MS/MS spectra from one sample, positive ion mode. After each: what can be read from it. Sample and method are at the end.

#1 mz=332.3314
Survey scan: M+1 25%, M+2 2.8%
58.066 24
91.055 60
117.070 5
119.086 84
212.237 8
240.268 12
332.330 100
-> Tentative composition C23H42N+. Confidence 0.79. It comes off at 17.6 min. Energy setting: 40.
Annotated peaks: 58.066 = C3H8N+; 91.055 = C7H7+; 117.070 = C9H9+; 119.086 = C9H11+; 212.237 = C14H30N+ (C9H12 lost); 240.268 = C16H34N+ (C7H8 lost); 332.330 = C23H42N+ precursor

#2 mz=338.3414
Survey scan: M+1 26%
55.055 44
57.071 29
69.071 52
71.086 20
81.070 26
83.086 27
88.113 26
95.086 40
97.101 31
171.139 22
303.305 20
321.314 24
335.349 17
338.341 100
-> The ion is C22H44NO+. Confidence 1.00. It comes off at 17.6 min. Energy setting: 40.
Annotated peaks: 55.055 = C4H7+; 57.071 = C4H9+; 69.071 = C5H9+; 71.086 = C5H11+; 81.070 = C6H9+; 83.086 = C6H11+; 88.113 = C5H14N+; 95.086 = C7H11+; 97.101 = C7H13+; 303.305 = C22H39+ (H2O + NH3 lost); 338.341 = C22H44NO+ precursor

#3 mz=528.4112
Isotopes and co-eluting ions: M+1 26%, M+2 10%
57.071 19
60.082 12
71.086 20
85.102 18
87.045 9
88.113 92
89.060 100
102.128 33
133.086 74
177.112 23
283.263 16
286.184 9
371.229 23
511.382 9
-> The ion is C26H58NO9+. Class: Organooxygen compounds. Confidence 0.92. It comes off at 17.6 min. Energy setting: 40.
Annotated peaks: 57.071 = C4H9+; 71.086 = C5H11+; 85.102 = C6H13+; 87.045 = C4H7O2+; 89.060 = C4H9O2+; 133.086 = C6H13O3+; 177.112 = C8H17O4+; 283.263 = C18H35O2+; 371.229 = C16H35O9+ (C10H23N lost)

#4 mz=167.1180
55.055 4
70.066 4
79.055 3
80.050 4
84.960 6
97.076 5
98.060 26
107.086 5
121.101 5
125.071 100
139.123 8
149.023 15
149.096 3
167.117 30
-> The ion is C9H15N2O+. Confidence 0.99. It comes off at 17.7 min. Energy setting: 40.
Annotated peaks: 55.055 = C4H7+ (C5H8N2O lost); 97.076 = C5H9N2+ (C4H6O lost); 98.060 = C5H8NO+ (C4H7N lost); 107.086 = C8H11+ (CH4N2O lost); 125.071 = C6H9N2O+ (C3H6 lost); 139.123 = C8H15N2+ (CO lost); 167.117 = C9H15N2O+ precursor

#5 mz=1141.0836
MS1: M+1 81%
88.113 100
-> No confident match or formula. It comes off at 17.7 min. Energy setting: 40.

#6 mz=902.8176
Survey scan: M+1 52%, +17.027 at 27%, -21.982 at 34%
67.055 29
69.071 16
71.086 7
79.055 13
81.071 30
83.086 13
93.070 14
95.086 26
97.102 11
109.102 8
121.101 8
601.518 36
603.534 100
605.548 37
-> Lipid: TG 54:3 (C57H104O6, [M+NH4]+). Only the total of carbons and double bonds is known. It comes off at 17.7 min. Energy setting: 40.
Annotated peaks: 67.055 = C5H7+; 69.071 = C5H9+; 71.086 = C5H11+; 79.055 = C6H7+; 81.071 = C6H9+; 83.086 = C6H11+; 93.070 = C7H9+; 95.086 = C7H11+; 97.102 = C7H13+; 109.102 = C8H13+; 121.101 = C9H13+; 601.518 = C39H69O4+; 603.534 = C39H71O4+

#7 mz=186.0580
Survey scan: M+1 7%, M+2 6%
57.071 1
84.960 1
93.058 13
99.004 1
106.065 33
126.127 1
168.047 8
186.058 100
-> Tentative composition C8H12NO2S+. Confidence 0.62. It comes off at 17.7 min. Energy setting: 40.
Annotated peaks: 93.058 = C6H7N+•; 106.065 = C7H8N+ (CH4O2S lost); 168.047 = C8H10NOS+ (H2O lost); 186.058 = C8H12NO2S+ precursor

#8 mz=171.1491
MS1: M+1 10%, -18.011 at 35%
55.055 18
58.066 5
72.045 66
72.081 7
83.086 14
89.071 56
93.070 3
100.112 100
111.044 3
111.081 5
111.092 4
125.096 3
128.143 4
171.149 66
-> Likely formula C9H18N2O ([M+H]+, ion C9H19N2O+). Confidence 0.90. It comes off at 17.7 min. Energy setting: 40.
Annotated peaks: 55.055 = C4H7+ (C5H12N2O lost); 58.066 = C3H8N+ (C6H11NO lost); 72.045 = C3H6NO+ (C6H13N lost); 72.081 = C4H10N+ (C5H9NO lost); 83.086 = C6H11+ (C3H8N2O lost); 89.071 = C3H9N2O+ (C6H10 lost); 100.112 = C6H14N+ (C3H5NO lost); 111.081 = C7H11O+ (C2H8N2 lost); 128.143 = C8H18N+ (HNCO lost); 171.149 = C9H19N2O+ precursor

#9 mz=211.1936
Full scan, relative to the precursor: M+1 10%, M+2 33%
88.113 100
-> Unknown. It comes off at 17.8 min. Energy setting: 40.

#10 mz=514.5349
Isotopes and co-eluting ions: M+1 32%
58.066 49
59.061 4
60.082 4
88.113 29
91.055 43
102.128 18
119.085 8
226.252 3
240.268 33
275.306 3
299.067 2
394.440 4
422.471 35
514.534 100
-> Likely formula C36H68N ([M]+, ion C36H68N+). Class: Benzene and substituted derivatives. Confidence 0.95. It comes off at 17.8 min. Energy setting: 40.
Chance of each structure for C36H68N [M]+: benzyl-methyl-di(tetradecyl)azanium, CCCCCCCCCCCCCC[N+](C)(CCCCCCCCCCCCCC)Cc1ccccc1: 30%; CCCCCCCCCCCCCCCCCCCCCCCCCCC[N+](C)(C)Cc1ccccc1 (in silico): 4%; CCCCCCCCCCCCCCC[N+](C)(CCCCCCCCCCCCC)Cc1ccccc1 (in silico): 4%; other: 62%
Annotated peaks: 58.066 = C3H8N+; 60.082 = C3H10N+; 88.113 = C5H14N+; 91.055 = C7H7+; 102.128 = C6H16N+; 119.085 = C9H11+; 394.440 = C27H56N+ (C9H12 lost); 422.471 = C29H60N+ (C7H8 lost); 514.534 = C36H68N+ precursor

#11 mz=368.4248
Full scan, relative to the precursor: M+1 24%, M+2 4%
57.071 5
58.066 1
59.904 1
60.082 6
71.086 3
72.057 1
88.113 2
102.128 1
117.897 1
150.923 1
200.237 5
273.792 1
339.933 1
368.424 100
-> The ion is C25H54N+. Class: Organonitrogen compounds. Confidence 0.96. It comes off at 17.8 min. Energy setting: 40.
Annotated peaks: 57.071 = C4H9+; 58.066 = C3H8N+; 60.082 = C3H10N+; 71.086 = C5H11+; 88.113 = C5H14N+; 102.128 = C6H16N+; 200.237 = C13H30N+ (C12H24 lost); 368.424 = C25H54N+ precursor

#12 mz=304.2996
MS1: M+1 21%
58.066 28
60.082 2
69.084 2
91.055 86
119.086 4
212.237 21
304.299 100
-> Benzododecinium, CCCCCCCCCCCC[N+](C)(C)Cc1ccccc1 or a close isomer (C21H38N, [M]+). Class: Benzene and substituted derivatives. Confidence 0.97. It comes off at 17.8 min. Energy setting: 40.
Chance of each structure for C21H38N [M]+: Benzododecinium, CCCCCCCCCCCC[N+](C)(C)Cc1ccccc1: 97%; other: 3%
Annotated peaks: 58.066 = C3H8N+; 91.055 = C7H7+; 119.086 = C9H11+ (C12H27N lost); 212.237 = C14H30N+ (C7H8 lost); 304.299 = C21H38N+ precursor

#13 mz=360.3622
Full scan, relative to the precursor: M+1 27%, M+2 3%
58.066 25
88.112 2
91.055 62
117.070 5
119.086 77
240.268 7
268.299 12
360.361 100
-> The ion is C25H46N+. Class: Benzene and substituted derivatives. Confidence 1.00. It comes off at 17.8 min. Energy setting: 40.
Annotated peaks: 58.066 = C3H8N+; 91.055 = C7H7+; 117.070 = C9H9+; 119.086 = C9H11+; 268.299 = C18H38N+ (C7H8 lost); 360.361 = C25H46N+ precursor

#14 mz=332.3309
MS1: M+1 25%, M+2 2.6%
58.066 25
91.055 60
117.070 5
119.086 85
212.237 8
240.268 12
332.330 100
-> Tentative composition C23H42N+. Confidence 0.79. It comes off at 17.9 min. Energy setting: 40.
Chance of each structure for C23H42N [M]+: dodecyl-[(4-ethylphenyl)methyl]-dimethylazanium, CCCCCCCCCCCC[N+](C)(C)Cc1ccc(CC)cc1: 27%; Benzyl-dimethyl-tetradecylammonium, CCCCCCCCCCCCCC[N+](C)(C)Cc1ccccc1: 8%; dodecyl-dimethyl-(1-phenylpropan-2-yl)azanium, CCCCCCCCCCCC[N+](C)(C)C(C)Cc1ccccc1: 6%; other: 59%
Annotated peaks: 58.066 = C3H8N+; 91.055 = C7H7+; 117.070 = C9H9+; 119.086 = C9H11+; 212.237 = C14H30N+ (C9H12 lost); 240.268 = C16H34N+ (C7H8 lost); 332.330 = C23H42N+ precursor

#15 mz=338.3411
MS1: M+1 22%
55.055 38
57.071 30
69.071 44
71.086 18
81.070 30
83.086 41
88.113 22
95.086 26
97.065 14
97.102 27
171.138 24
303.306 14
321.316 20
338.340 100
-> Tentative: FA 22:1 amide (C22H43NO, [M+H]+). It comes off at 17.9 min. Energy setting: 40.
Annotated peaks: 55.055 = C4H7+; 57.071 = C4H9+; 69.071 = C5H9+; 71.086 = C5H11+; 81.070 = C6H9+; 83.086 = C6H11+; 95.086 = C7H11+; 97.102 = C7H13+; 303.306 = C22H39+ (H2O + NH3 lost); 321.316 = C22H41O+ (NH3 lost); 338.340 = C22H44NO+ precursor

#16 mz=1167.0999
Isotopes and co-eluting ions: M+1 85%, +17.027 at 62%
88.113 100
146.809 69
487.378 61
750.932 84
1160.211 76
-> Unassigned. It comes off at 17.9 min. Energy setting: 40.

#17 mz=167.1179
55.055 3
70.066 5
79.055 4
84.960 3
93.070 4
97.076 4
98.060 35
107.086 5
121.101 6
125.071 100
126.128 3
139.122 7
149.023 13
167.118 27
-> The ion is C9H15N2O+. Confidence 0.99. It comes off at 18.0 min. Energy setting: 40.
Annotated peaks: 70.066 = C4H8N+ (C5H7NO lost); 93.070 = C7H9+ (C2H6N2O lost); 97.076 = C5H9N2+ (C4H6O lost); 98.060 = C5H8NO+ (C4H7N lost); 107.086 = C8H11+ (CH4N2O lost); 125.071 = C6H9N2O+ (C3H6 lost); 139.122 = C8H15N2+ (CO lost); 167.118 = C9H15N2O+ precursor

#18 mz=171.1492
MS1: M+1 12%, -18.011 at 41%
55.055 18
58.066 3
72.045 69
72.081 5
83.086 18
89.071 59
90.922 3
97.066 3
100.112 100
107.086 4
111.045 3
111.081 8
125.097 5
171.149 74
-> Likely formula C9H18N2O ([M+H]+, ion C9H19N2O+). Confidence 0.91. It comes off at 18.0 min. Energy setting: 40.
Annotated peaks: 55.055 = C4H7+ (C5H12N2O lost); 72.045 = C3H6NO+ (C6H13N lost); 72.081 = C4H10N+ (C5H9NO lost); 83.086 = C6H11+ (C3H8N2O lost); 89.071 = C3H9N2O+ (C6H10 lost); 100.112 = C6H14N+ (C3H5NO lost); 107.086 = C8H11+ (CH8N2O lost); 111.081 = C7H11O+ (C2H8N2 lost); 125.097 = C8H13O+ (CH6N2 lost); 171.149 = C9H19N2O+ precursor

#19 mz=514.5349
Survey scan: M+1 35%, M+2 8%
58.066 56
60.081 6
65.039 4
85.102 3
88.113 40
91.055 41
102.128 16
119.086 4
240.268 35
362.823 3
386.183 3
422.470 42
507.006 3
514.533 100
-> Likely formula C36H68N ([M]+, ion C36H68N+). Class: Benzene and substituted derivatives. Confidence 0.95. It comes off at 18.1 min. Energy setting: 40.
Chance of each structure for C36H68N [M]+: benzyl-methyl-di(tetradecyl)azanium, CCCCCCCCCCCCCC[N+](C)(CCCCCCCCCCCCCC)Cc1ccccc1: 30%; CCCCCCCCCCCCCCCCCCCCCCCCCCC[N+](C)(C)Cc1ccccc1 (in silico): 4%; CCCCCCCCCCCCCCC[N+](C)(CCCCCCCCCCCCC)Cc1ccccc1 (in silico): 4%; other: 62%
Annotated peaks: 58.066 = C3H8N+; 60.081 = C3H10N+; 65.039 = C5H5+; 85.102 = C6H13+; 88.113 = C5H14N+; 91.055 = C7H7+; 102.128 = C6H16N+; 119.086 = C9H11+; 240.268 = C16H34N+; 514.533 = C36H68N+ precursor

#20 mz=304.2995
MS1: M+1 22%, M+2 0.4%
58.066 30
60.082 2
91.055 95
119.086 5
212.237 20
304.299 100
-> Benzododecinium, CCCCCCCCCCCC[N+](C)(C)Cc1ccccc1 or a close isomer (C21H38N, [M]+). Class: Benzene and substituted derivatives. Confidence 0.97. It comes off at 18.1 min. Energy setting: 40.
Chance of each structure for C21H38N [M]+: Benzododecinium, CCCCCCCCCCCC[N+](C)(C)Cc1ccccc1: 97%; other: 3%
Annotated peaks: 58.066 = C3H8N+; 91.055 = C7H7+; 119.086 = C9H11+ (C12H27N lost); 212.237 = C14H30N+ (C7H8 lost); 304.299 = C21H38N+ precursor

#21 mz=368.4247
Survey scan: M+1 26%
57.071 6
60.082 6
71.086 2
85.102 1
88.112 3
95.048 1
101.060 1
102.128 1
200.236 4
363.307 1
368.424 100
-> The ion is C25H54N+. Class: Organonitrogen compounds. Confidence 0.96. It comes off at 18.1 min. Energy setting: 40.
Annotated peaks: 57.071 = C4H9+; 60.082 = C3H10N+; 71.086 = C5H11+; 85.102 = C6H13+; 88.112 = C5H14N+; 102.128 = C6H16N+; 368.424 = C25H54N+ precursor

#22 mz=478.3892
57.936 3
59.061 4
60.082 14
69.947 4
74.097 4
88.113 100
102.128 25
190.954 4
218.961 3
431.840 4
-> The ion is C29H52NO4+. Confidence 0.97. It comes off at 18.1 min. Energy setting: 40.
Annotated peaks: 60.082 = C3H10N+; 74.097 = C4H12N+; 88.113 = C5H14N+; 102.128 = C6H16N+

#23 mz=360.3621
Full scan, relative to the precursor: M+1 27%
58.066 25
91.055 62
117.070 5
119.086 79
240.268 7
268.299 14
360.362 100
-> Likely formula C25H46N ([M]+, ion C25H46N+). Class: Benzene and substituted derivatives. Confidence 0.97. It comes off at 18.1 min. Energy setting: 40.
Chance of each structure for C25H46N [M]+: (4-ethylphenyl)methyl-dimethyl-tetradecylazanium, CCCCCCCCCCCCCC[N+](C)(C)Cc1ccc(CC)cc1: 49%; Cetalkonium, CCCCCCCCCCCCCCCC[N+](C)(C)Cc1ccccc1: 13%; other: 38%
Annotated peaks: 58.066 = C3H8N+; 91.055 = C7H7+; 117.070 = C9H9+; 119.086 = C9H11+; 240.268 = C16H34N+ (C9H12 lost); 268.299 = C18H38N+ (C7H8 lost); 360.362 = C25H46N+ precursor

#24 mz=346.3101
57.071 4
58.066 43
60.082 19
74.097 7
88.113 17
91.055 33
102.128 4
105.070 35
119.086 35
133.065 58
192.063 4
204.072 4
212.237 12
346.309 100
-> The ion is C23H40NO+. Confidence 0.98. It comes off at 18.1 min. Energy setting: 40.
Annotated peaks: 57.071 = C4H9+; 58.066 = C3H8N+; 60.082 = C3H10N+; 74.097 = C4H12N+; 88.113 = C5H14N+; 91.055 = C7H7+; 102.128 = C6H16N+; 105.070 = C8H9+; 119.086 = C9H11+; 133.065 = C9H9O+; 212.237 = C14H30N+ (C9H10O lost); 346.309 = C23H40NO+ precursor

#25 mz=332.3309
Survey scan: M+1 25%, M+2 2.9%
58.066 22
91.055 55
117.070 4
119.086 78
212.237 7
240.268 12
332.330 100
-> Tentative composition C23H42N+. Confidence 0.79. It comes off at 18.1 min. Energy setting: 40.
Chance of each structure for C23H42N [M]+: dodecyl-[(4-ethylphenyl)methyl]-dimethylazanium, CCCCCCCCCCCC[N+](C)(C)Cc1ccc(CC)cc1: 27%; Benzyl-dimethyl-tetradecylammonium, CCCCCCCCCCCCCC[N+](C)(C)Cc1ccccc1: 8%; dodecyl-dimethyl-(1-phenylpropan-2-yl)azanium, CCCCCCCCCCCC[N+](C)(C)C(C)Cc1ccccc1: 6%; other: 59%
Annotated peaks: 58.066 = C3H8N+; 91.055 = C7H7+; 117.070 = C9H9+; 119.086 = C9H11+; 212.237 = C14H30N+ (C9H12 lost); 240.268 = C16H34N+ (C7H8 lost); 332.330 = C23H42N+ precursor

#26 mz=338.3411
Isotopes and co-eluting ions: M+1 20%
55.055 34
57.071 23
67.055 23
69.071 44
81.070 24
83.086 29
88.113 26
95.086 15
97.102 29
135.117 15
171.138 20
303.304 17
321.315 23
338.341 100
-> [M+H]+ of C22H43NO. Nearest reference: FA 22:1 amide; the fit is partial. Double-bond position and branching are not determined. (fatty acid amide). It comes off at 18.2 min. Energy setting: 40.
Annotated peaks: 55.055 = C4H7+; 57.071 = C4H9+; 69.071 = C5H9+; 81.070 = C6H9+; 83.086 = C6H11+; 95.086 = C7H11+; 97.102 = C7H13+; 135.117 = C10H15+; 303.304 = C22H39+ (H2O + NH3 lost); 321.315 = C22H41O+ (NH3 lost); 338.341 = C22H44NO+ precursor

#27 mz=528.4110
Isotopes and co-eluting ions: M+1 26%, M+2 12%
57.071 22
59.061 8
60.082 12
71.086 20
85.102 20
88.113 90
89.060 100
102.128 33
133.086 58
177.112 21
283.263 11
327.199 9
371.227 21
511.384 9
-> The ion is C26H58NO9+. Confidence 0.92. It comes off at 18.2 min. Energy setting: 40.
Annotated peaks: 57.071 = C4H9+; 71.086 = C5H11+; 85.102 = C6H13+; 89.060 = C4H9O2+; 133.086 = C6H13O3+; 177.112 = C8H17O4+; 283.263 = C18H35O2+; 371.227 = C16H35O9+ (C10H23N lost); 511.384 = C26H55O9+ (NH3 lost)

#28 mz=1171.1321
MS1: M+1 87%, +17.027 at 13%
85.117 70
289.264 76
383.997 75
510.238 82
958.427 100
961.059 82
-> No annotation. It comes off at 18.2 min. Energy setting: 40.

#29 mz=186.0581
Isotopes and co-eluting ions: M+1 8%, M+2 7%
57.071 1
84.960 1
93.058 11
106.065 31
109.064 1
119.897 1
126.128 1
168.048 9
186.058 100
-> Tentative composition C8H12NO2S+. Confidence 0.62. It comes off at 18.2 min. Energy setting: 40.
Annotated peaks: 93.058 = C6H7N+•; 106.065 = C7H8N+ (CH4O2S lost); 168.048 = C8H10NOS+ (H2O lost); 186.058 = C8H12NO2S+ precursor

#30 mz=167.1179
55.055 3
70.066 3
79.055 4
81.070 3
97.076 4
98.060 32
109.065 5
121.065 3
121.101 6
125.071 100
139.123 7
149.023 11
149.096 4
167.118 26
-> The ion is C9H15N2O+. Confidence 0.99. It comes off at 18.2 min. Energy setting: 40.
Annotated peaks: 98.060 = C5H8NO+ (C4H7N lost); 109.065 = C7H9O+ (C2H6N2 lost); 125.071 = C6H9N2O+ (C3H6 lost); 139.123 = C8H15N2+ (CO lost); 167.118 = C9H15N2O+ precursor

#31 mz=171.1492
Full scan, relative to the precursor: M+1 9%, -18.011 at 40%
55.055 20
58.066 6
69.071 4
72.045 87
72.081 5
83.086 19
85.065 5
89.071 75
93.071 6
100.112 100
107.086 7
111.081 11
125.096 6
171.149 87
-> Likely formula C9H18N2O ([M+H]+, ion C9H19N2O+). Confidence 0.90. It comes off at 18.3 min. Energy setting: 40.
Annotated peaks: 55.055 = C4H7+ (C5H12N2O lost); 58.066 = C3H8N+ (C6H11NO lost); 69.071 = C5H9+ (C4H10N2O lost); 72.045 = C3H6NO+ (C6H13N lost); 72.081 = C4H10N+ (C5H9NO lost); 83.086 = C6H11+ (C3H8N2O lost); 85.065 = C5H9O+ (C4H10N2 lost); 89.071 = C3H9N2O+ (C6H10 lost); 93.071 = C7H9+ (C2H10N2O lost); 100.112 = C6H14N+ (C3H5NO lost); 107.086 = C8H11+ (CH8N2O lost); 111.081 = C7H11O+ (C2H8N2 lost); 125.096 = C8H13O+ (CH6N2 lost); 171.149 = C9H19N2O+ precursor

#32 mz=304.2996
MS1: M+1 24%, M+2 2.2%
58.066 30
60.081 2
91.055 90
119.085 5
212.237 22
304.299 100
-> Benzododecinium, CCCCCCCCCCCC[N+](C)(C)Cc1ccccc1 or a close isomer (C21H38N, [M]+). Class: Benzene and substituted derivatives. Confidence 0.97. It comes off at 18.4 min. Energy setting: 40.
Chance of each structure for C21H38N [M]+: Benzododecinium, CCCCCCCCCCCC[N+](C)(C)Cc1ccccc1: 97%; other: 3%
Annotated peaks: 58.066 = C3H8N+; 91.055 = C7H7+; 119.085 = C9H11+ (C12H27N lost); 212.237 = C14H30N+ (C7H8 lost); 304.299 = C21H38N+ precursor

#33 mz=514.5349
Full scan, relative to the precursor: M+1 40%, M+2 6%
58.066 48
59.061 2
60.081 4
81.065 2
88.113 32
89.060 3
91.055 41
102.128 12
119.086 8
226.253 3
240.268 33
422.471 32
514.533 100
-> Likely formula C36H68N ([M]+, ion C36H68N+). Confidence 0.95. It comes off at 18.4 min. Energy setting: 40.
Chance of each structure for C36H68N [M]+: benzyl-methyl-di(tetradecyl)azanium, CCCCCCCCCCCCCC[N+](C)(CCCCCCCCCCCCCC)Cc1ccccc1: 30%; CCCCCCCCCCCCCCCCCCCCCCCCCCC[N+](C)(C)Cc1ccccc1 (in silico): 4%; CCCCCCCCCCCCCCC[N+](C)(CCCCCCCCCCCCC)Cc1ccccc1 (in silico): 4%; other: 62%
Annotated peaks: 58.066 = C3H8N+; 60.081 = C3H10N+; 88.113 = C5H14N+; 91.055 = C7H7+; 102.128 = C6H16N+; 119.086 = C9H11+; 226.253 = C15H32N+; 240.268 = C16H34N+; 422.471 = C29H60N+ (C7H8 lost); 514.533 = C36H68N+ precursor

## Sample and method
Sample origin: Mus musculus
Instrument: Thermo Q Exactive Plus Orbitrap
Study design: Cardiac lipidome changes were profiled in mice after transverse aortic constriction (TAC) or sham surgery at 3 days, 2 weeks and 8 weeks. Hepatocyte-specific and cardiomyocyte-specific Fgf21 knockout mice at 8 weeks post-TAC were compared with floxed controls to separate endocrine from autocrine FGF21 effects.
Time: 2 weeks post-surgery
Genotype: Fgf21 floxed control (wild type)
Treatment: sham surgery (control)
Material: heart
Method: positive ion mode, reversed phase C18
Title: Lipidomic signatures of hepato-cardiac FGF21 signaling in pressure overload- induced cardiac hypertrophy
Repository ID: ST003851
